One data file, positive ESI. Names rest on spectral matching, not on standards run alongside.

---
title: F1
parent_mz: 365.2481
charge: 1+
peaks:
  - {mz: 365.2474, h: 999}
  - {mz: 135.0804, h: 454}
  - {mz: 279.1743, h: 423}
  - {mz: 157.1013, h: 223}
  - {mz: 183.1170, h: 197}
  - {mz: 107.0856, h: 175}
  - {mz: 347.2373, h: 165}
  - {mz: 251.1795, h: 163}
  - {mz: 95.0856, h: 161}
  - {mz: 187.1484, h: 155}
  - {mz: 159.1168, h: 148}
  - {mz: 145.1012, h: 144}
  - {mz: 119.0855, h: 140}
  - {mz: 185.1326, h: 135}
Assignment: Ion formula C25H33O2+; adduct and structure open. Another ion of the same compound would help confirm this. (p = 0.93). Retention 387 s.
Annotated peaks: 365.2474 C25H33O2+ (precursor) | 347.2373 C25H31O+ | 279.1743 C20H23O+ | 251.1795 C19H23+ | 187.1484 C14H19+ | 185.1326 C14H17+ | 183.1170 C14H15+ | 159.1168 C12H15+ | 157.1013 C12H13+ | 145.1012 C11H13+ | 135.0804 C9H11O+ | 119.0855 C9H11+ | 107.0856 C8H11+ | 95.0856 C7H11+

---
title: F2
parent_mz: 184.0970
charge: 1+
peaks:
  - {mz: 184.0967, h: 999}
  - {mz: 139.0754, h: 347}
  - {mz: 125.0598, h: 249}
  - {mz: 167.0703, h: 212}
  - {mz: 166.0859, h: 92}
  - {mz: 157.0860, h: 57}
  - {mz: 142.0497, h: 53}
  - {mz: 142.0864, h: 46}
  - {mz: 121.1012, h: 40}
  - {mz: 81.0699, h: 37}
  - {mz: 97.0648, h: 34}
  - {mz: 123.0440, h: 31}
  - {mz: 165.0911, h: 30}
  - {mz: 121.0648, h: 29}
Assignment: Likely formula C9H13NO3 ([M+H]+, ion C9H14NO3+). (p = 0.90). Retention 382 s.
Annotated peaks: 184.0967 C9H14NO3+ (precursor) | 167.0703 C9H11O3+ | 166.0859 C9H12NO2+ | 157.0860 C8H13O3+ | 142.0864 C7H12NO2+ | 142.0497 C6H8NO3+ | 139.0754 C8H11O2+ | 125.0598 C7H9O2+ | 123.0440 C7H7O2+ | 121.0648 C8H9O+ | 97.0648 C6H9O+ | 81.0699 C6H9+

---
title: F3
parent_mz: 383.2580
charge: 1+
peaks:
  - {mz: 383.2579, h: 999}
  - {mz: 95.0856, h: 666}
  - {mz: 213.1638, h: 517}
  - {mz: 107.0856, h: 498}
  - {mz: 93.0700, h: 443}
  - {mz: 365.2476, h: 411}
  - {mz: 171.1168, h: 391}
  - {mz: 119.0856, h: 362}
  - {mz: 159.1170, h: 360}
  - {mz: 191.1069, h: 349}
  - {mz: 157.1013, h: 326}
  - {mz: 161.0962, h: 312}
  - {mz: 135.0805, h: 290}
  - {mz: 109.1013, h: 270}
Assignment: Ion formula C25H35O3+; adduct and structure open. (p = 1.00). Retention 376 s.
Annotated peaks: 383.2579 C25H35O3+ (precursor) | 365.2476 C25H33O2+ | 213.1638 C16H21+ | 191.1069 C12H15O2+ | 171.1168 C13H15+ | 161.0962 C11H13O+ | 159.1170 C12H15+ | 157.1013 C12H13+ | 135.0805 C9H11O+ | 119.0856 C9H11+ | 109.1013 C8H13+ | 107.0856 C8H11+ | 95.0856 C7H11+ | 93.0700 C7H9+

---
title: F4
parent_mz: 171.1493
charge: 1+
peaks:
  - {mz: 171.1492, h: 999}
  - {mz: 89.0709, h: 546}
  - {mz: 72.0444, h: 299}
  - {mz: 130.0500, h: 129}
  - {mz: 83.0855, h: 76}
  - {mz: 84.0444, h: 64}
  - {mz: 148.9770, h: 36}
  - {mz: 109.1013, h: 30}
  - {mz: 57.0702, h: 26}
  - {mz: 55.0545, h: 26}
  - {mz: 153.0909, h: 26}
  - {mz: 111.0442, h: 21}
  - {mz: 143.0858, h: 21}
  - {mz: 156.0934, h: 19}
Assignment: Likely formula C9H18N2O ([M+H]+, ion C9H19N2O+). (p = 0.94). Retention 389 s.
Candidates for C9H18N2O [M+H]+, with the chance of each: 3-Cyclohexyl-1,1-dimethylurea, CN(C)C(=O)NC1CCCCC1 (14%) | something else (86%)
Annotated peaks: 171.1492 C9H19N2O+ (precursor) | 109.1013 C8H13+ | 89.0709 C3H9N2O+ | 84.0444 C4H6NO+ | 83.0855 C6H11+ | 72.0444 C3H6NO+ | 57.0702 C4H9+ | 55.0545 C4H7+

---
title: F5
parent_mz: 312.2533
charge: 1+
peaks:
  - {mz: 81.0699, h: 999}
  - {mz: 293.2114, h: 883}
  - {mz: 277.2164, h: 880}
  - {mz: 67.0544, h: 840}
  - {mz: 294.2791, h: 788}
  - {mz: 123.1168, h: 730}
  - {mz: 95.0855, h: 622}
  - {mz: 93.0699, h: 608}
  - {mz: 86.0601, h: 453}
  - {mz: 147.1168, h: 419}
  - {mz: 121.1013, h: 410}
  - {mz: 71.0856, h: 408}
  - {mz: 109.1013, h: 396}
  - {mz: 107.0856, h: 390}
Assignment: Ion formula C18H34NO3+; adduct and structure open. (p = 0.98). Retention 379 s.
Annotated peaks: 277.2164 C18H29O2+ | 147.1168 C11H15+ | 123.1168 C9H15+ | 121.1013 C9H13+ | 109.1013 C8H13+ | 107.0856 C8H11+ | 95.0855 C7H11+ | 93.0699 C7H9+ | 81.0699 C6H9+ | 71.0856 C5H11+ | 67.0544 C5H7+

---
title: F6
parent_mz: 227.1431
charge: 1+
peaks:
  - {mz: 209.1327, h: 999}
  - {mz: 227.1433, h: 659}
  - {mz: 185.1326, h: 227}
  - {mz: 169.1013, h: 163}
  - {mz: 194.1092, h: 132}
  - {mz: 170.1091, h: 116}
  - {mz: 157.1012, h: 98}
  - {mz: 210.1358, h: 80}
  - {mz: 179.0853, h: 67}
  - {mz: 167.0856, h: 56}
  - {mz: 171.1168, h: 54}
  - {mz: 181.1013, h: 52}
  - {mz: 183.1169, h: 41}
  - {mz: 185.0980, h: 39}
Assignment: Ion formula C16H19O+; adduct and structure open. (p = 1.00). Retention 374 s.
Annotated peaks: 227.1433 C16H19O+ (precursor) | 209.1327 C16H17+ | 194.1092 C15H14+• | 185.1326 C14H17+ | 183.1169 C14H15+ | 181.1013 C14H13+ | 179.0853 C14H11+ | 171.1168 C13H15+ | 170.1091 C13H14+• | 169.1013 C13H13+ | 167.0856 C13H11+ | 157.1012 C12H13+

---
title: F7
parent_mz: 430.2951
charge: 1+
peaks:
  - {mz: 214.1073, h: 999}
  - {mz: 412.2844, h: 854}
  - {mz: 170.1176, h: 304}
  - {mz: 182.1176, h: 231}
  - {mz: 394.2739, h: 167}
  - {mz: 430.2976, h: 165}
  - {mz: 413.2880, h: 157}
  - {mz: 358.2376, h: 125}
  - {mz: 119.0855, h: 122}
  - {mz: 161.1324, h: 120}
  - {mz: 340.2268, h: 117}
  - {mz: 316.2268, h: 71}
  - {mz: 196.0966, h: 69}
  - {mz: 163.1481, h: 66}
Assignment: [M+H]+ of C26H39NO4; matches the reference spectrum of CCC(C)c1c(O)c(C(=O)C2C3C(C)CC(C)CC3C=CC2C2(C)OC2C)c(O)n1C. Retention 382 s.
Annotated peaks: 430.2976 C26H40NO4+ (precursor) | 412.2844 C26H38NO3+ | 394.2739 C26H36NO2+ | 358.2376 C22H32NO3+ | 340.2268 C22H30NO2+ | 316.2268 C20H30NO2+ | 214.1073 C10H16NO4+ | 196.0966 C10H14NO3+ | 182.1176 C10H16NO2+ | 170.1176 C9H16NO2+ | 163.1481 C12H19+ | 161.1324 C12H17+ | 119.0855 C9H11+

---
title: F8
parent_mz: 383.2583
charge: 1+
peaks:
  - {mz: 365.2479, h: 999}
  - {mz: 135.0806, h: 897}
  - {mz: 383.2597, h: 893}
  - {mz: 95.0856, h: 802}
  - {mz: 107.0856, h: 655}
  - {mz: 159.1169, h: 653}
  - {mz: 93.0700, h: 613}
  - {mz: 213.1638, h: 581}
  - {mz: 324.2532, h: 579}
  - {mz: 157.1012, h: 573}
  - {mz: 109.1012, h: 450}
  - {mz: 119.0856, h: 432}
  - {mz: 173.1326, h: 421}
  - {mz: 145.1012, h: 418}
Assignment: Ion formula C25H35O3+; adduct and structure open. (p = 1.00). Retention 386 s.
Annotated peaks: 383.2597 C25H35O3+ (precursor) | 365.2479 C25H33O2+ | 213.1638 C16H21+ | 173.1326 C13H17+ | 159.1169 C12H15+ | 157.1012 C12H13+ | 145.1012 C11H13+ | 135.0806 C9H11O+ | 119.0856 C9H11+ | 109.1012 C8H13+ | 107.0856 C8H11+ | 95.0856 C7H11+ | 93.0700 C7H9+

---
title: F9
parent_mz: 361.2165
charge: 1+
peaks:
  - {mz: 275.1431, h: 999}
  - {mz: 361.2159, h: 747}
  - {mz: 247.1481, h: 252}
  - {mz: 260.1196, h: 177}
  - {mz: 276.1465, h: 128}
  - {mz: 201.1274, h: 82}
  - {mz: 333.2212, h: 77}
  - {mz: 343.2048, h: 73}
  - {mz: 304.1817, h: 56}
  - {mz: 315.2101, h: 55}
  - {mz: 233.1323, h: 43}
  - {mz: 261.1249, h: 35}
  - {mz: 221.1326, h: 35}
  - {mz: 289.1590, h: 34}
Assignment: Ion formula C25H29O2+; adduct and structure open. (p = 0.96). Retention 388 s.
Annotated peaks: 361.2159 C25H29O2+ (precursor) | 343.2048 C25H27O+ | 333.2212 C24H29O+ | 315.2101 C24H27+ | 275.1431 C20H19O+ | 260.1196 C19H16O+• | 247.1481 C19H19+ | 233.1323 C18H17+ | 201.1274 C14H17O+

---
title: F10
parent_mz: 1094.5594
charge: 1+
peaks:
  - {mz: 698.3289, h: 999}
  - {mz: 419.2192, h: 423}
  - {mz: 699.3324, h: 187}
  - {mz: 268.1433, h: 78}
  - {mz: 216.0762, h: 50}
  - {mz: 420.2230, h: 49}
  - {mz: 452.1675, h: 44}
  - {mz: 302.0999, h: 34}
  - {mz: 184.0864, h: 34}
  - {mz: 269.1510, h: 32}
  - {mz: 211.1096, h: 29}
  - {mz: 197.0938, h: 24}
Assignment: Unknown. Retention 379 s.

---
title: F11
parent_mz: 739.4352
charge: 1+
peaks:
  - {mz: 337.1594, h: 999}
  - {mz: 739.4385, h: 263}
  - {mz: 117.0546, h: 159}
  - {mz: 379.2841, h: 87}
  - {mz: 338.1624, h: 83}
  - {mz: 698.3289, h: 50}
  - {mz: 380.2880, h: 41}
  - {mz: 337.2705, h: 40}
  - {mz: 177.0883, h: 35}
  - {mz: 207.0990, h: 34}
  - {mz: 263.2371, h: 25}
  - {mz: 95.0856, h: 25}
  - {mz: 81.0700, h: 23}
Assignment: Unassigned. Retention 387 s.

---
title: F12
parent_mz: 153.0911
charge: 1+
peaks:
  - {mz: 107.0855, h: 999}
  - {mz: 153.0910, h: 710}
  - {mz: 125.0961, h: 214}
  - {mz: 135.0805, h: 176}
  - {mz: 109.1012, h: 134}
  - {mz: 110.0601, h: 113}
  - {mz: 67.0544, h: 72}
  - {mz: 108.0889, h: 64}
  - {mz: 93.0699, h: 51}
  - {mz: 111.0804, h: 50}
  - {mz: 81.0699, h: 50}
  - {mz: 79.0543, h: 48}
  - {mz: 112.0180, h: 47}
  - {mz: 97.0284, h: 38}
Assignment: Ion formula C9H13O2+; adduct and structure open. (p = 1.00). Retention 378 s.
Annotated peaks: 153.0910 C9H13O2+ (precursor) | 135.0805 C9H11O+ | 125.0961 C8H13O+ | 111.0804 C7H11O+ | 109.1012 C8H13+ | 107.0855 C8H11+ | 93.0699 C7H9+ | 81.0699 C6H9+ | 79.0543 C6H7+ | 67.0544 C5H7+

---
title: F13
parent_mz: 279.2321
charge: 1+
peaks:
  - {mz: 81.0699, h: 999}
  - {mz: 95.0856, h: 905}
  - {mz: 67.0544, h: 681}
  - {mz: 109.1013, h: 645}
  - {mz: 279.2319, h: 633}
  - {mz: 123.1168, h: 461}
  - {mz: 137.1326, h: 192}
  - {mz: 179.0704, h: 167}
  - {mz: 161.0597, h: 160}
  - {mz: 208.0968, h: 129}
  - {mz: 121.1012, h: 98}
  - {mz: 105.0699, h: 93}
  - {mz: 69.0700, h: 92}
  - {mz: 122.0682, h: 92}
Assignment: Ion formula C18H31O2+; adduct and structure open. (p = 1.00). Retention 379 s.
Annotated peaks: 279.2319 C18H31O2+ (precursor) | 137.1326 C10H17+ | 123.1168 C9H15+ | 121.1012 C9H13+ | 109.1013 C8H13+ | 105.0699 C8H9+ | 95.0856 C7H11+ | 81.0699 C6H9+ | 69.0700 C5H9+ | 67.0544 C5H7+

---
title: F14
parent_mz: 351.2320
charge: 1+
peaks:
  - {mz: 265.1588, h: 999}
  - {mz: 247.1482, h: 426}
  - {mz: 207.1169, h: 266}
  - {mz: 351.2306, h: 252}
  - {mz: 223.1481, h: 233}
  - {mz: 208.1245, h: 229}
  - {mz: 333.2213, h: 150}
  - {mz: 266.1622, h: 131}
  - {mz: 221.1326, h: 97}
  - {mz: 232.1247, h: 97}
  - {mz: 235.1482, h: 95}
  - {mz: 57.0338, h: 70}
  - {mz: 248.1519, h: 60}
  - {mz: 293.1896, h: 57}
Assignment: Ion formula C24H31O2+; adduct and structure open. (p = 0.99). Retention 374 s.
Annotated peaks: 351.2306 C24H31O2+ (precursor) | 333.2213 C24H29O+ | 293.1896 C21H25O+ | 265.1588 C19H21O+ | 247.1482 C19H19+ | 235.1482 C18H19+ | 223.1481 C17H19+ | 221.1326 C17H17+ | 208.1245 C16H16+• | 207.1169 C16H15+ | 57.0338 C3H5O+

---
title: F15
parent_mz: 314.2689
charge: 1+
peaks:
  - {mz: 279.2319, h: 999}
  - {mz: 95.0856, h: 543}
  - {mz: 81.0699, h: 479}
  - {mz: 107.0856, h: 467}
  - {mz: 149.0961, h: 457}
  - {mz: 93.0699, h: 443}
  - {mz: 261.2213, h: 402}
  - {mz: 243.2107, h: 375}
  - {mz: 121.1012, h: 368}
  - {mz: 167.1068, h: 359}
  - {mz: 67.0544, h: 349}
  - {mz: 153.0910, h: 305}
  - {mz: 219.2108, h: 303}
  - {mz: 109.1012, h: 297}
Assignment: Likely formula C18H32O3 ([M+NH4]+, ion C18H36NO3+). (p = 0.99). Retention 391 s.
Annotated peaks: 279.2319 C18H31O2+ | 261.2213 C18H29O+ | 243.2107 C18H27+ | 219.2108 C16H27+ | 167.1068 C10H15O2+ | 153.0910 C9H13O2+ | 149.0961 C10H13O+ | 121.1012 C9H13+ | 109.1012 C8H13+ | 107.0856 C8H11+ | 95.0856 C7H11+ | 93.0699 C7H9+ | 81.0699 C6H9+ | 67.0544 C5H7+

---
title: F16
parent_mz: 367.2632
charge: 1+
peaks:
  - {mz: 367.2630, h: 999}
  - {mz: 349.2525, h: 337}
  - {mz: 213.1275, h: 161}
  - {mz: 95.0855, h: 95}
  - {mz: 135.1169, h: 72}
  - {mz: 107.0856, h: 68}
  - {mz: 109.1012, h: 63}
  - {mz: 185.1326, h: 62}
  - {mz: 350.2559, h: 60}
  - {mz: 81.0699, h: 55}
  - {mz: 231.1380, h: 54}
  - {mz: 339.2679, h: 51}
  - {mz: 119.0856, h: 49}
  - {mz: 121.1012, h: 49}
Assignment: Ion formula C25H35O2+; adduct and structure open. Class: Prenol lipids. (p = 1.00). Retention 375 s.
Annotated peaks: 367.2630 C25H35O2+ (precursor) | 349.2525 C25H33O+ | 339.2679 C24H35O+ | 231.1380 C15H19O2+ | 213.1275 C15H17O+ | 185.1326 C14H17+ | 135.1169 C10H15+ | 121.1012 C9H13+ | 119.0856 C9H11+ | 109.1012 C8H13+ | 107.0856 C8H11+ | 95.0855 C7H11+ | 81.0699 C6H9+

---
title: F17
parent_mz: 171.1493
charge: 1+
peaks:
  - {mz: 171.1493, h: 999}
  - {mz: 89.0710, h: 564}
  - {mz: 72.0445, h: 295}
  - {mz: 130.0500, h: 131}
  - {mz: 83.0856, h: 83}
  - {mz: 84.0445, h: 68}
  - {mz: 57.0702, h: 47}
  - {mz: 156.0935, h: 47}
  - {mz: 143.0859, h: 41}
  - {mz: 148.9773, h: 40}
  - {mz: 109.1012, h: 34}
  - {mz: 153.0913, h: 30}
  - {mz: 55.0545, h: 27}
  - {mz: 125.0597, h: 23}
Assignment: Likely formula C9H18N2O ([M+H]+, ion C9H19N2O+). (p = 0.93). Retention 377 s.
Candidates for C9H18N2O [M+H]+, with the chance of each: 3-Cyclohexyl-1,1-dimethylurea, CN(C)C(=O)NC1CCCCC1 (14%) | something else (86%)
Annotated peaks: 171.1493 C9H19N2O+ (precursor) | 109.1012 C8H13+ | 89.0710 C3H9N2O+ | 84.0445 C4H6NO+ | 83.0856 C6H11+ | 72.0445 C3H6NO+ | 57.0702 C4H9+ | 55.0545 C4H7+

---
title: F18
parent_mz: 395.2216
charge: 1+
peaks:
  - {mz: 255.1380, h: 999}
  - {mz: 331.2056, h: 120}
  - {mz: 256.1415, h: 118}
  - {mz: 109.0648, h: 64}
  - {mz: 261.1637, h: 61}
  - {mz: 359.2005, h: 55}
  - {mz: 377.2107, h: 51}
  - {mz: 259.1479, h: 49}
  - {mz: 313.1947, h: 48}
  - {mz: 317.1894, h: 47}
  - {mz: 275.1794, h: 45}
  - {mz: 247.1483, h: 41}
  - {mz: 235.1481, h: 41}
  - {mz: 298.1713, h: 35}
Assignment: Ion formula C25H31O4+; adduct and structure open. (p = 0.99). Retention 384 s.
Annotated peaks: 377.2107 C25H29O3+ | 359.2005 C25H27O2+ | 331.2056 C24H27O+ | 317.1894 C23H25O+ | 313.1947 C24H25+ | 275.1794 C21H23+ | 261.1637 C20H21+ | 259.1479 C20H19+ | 255.1380 C17H19O2+ | 247.1483 C19H19+ | 235.1481 C18H19+ | 109.0648 C7H9O+

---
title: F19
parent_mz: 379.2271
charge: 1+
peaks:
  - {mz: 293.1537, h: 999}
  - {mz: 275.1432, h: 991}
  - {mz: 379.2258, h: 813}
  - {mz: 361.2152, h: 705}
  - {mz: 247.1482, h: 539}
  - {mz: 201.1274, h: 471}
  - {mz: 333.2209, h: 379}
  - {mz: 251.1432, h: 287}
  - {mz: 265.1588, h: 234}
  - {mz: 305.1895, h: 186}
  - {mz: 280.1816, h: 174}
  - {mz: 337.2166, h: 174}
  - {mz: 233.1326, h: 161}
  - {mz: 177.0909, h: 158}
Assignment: Ion formula C25H31O3+; adduct and structure open. (p = 1.00). Retention 385 s.
Annotated peaks: 379.2258 C25H31O3+ (precursor) | 361.2152 C25H29O2+ | 337.2166 C23H29O2+ | 333.2209 C24H29O+ | 305.1895 C22H25O+ | 293.1537 C20H21O2+ | 280.1816 C20H24O+• | 275.1432 C20H19O+ | 265.1588 C19H21O+ | 251.1432 C18H19O+ | 247.1482 C19H19+ | 233.1326 C18H17+ | 201.1274 C14H17O+ | 177.0909 C11H13O2+

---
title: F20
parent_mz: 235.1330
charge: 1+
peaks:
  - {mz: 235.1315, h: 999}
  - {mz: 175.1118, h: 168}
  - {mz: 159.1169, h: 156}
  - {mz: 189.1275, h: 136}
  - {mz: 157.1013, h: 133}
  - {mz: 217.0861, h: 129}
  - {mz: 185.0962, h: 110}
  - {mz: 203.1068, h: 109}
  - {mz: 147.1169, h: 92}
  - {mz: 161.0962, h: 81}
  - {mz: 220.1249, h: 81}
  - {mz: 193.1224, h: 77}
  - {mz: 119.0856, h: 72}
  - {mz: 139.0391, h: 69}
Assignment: Ion formula C14H19O3+; adduct and structure open. (p = 1.00). Retention 375 s.
Annotated peaks: 235.1315 C14H19O3+ (precursor) | 203.1068 C13H15O2+ | 193.1224 C12H17O2+ | 189.1275 C13H17O+ | 185.0962 C13H13O+ | 175.1118 C12H15O+ | 161.0962 C11H13O+ | 159.1169 C12H15+ | 157.1013 C12H13+ | 147.1169 C11H15+ | 139.0391 C7H7O3+ | 119.0856 C9H11+

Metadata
Organism or sample type: Alternaria
MS platform: Q Exactive
Method: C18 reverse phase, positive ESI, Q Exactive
Extract: ethyl acetate
Time: 3 weeks
Material: fungal culture extract
Title: Chemical and Genetic Fungal Diversity
Accession: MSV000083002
